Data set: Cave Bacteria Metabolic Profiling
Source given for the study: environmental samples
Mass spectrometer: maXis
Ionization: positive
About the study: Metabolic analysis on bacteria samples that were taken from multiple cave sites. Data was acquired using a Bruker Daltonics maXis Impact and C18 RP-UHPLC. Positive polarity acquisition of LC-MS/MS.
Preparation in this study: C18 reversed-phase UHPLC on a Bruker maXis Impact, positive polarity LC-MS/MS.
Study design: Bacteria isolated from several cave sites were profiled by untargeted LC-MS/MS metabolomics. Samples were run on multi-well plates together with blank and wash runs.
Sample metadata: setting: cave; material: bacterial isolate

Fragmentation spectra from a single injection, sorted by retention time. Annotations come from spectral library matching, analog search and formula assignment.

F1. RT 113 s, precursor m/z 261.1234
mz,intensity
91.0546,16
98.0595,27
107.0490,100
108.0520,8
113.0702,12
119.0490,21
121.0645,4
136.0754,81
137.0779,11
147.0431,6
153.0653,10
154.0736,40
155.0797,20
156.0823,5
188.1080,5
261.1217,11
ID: Fragment formulas: 136.0754 C8H10NO+, 107.0490 C7H7O+, 98.0595 C5H8NO+. cyclo(tyrosyl-prolyl), C14H16N2O3, [M+H]+, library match (level 2). SMILES C1(O)=NC(Cc2ccc(O)cc2)C(=O)N2CCCC12

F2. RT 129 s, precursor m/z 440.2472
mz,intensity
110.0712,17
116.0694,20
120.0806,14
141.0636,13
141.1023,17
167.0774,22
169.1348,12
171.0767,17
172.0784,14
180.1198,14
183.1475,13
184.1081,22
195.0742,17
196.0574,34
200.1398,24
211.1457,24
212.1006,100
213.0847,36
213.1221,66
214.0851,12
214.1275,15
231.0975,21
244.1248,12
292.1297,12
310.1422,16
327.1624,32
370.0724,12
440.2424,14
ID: C20H34N5O6+; most likely C20H33N5O6 as [M+H]+. No structure assigned.
Ranked candidates for C20H33N5O6 [M+H]+: CCC(C)C(N)C(=O)N1CCCC1C(=O)NC(CC(N)=O)C(=O)N1CCCC1C(=O)O (in silico): 0.07 | CC(C)CC(N)C(=O)N1CCCC1C(=O)NC(CC(N)=O)C(=O)N1CCCC1C(=O)O (in silico): 0.05 | not listed: 0.88

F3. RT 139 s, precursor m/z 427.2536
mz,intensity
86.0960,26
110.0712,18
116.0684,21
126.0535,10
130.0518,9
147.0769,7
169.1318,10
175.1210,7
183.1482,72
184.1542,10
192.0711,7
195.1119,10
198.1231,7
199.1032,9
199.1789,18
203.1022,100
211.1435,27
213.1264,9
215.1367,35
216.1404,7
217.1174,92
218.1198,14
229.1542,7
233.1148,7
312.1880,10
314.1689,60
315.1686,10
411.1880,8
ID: Main product ions: 314.1689 C14H24N3O5+, 217.1174 C9H17N2O4+, 203.1022 C8H15N2O4+, 183.1482 C10H19N2O+. C20H35N4O6+; most likely C20H34N4O6 as [M+H]+. No structure assigned.
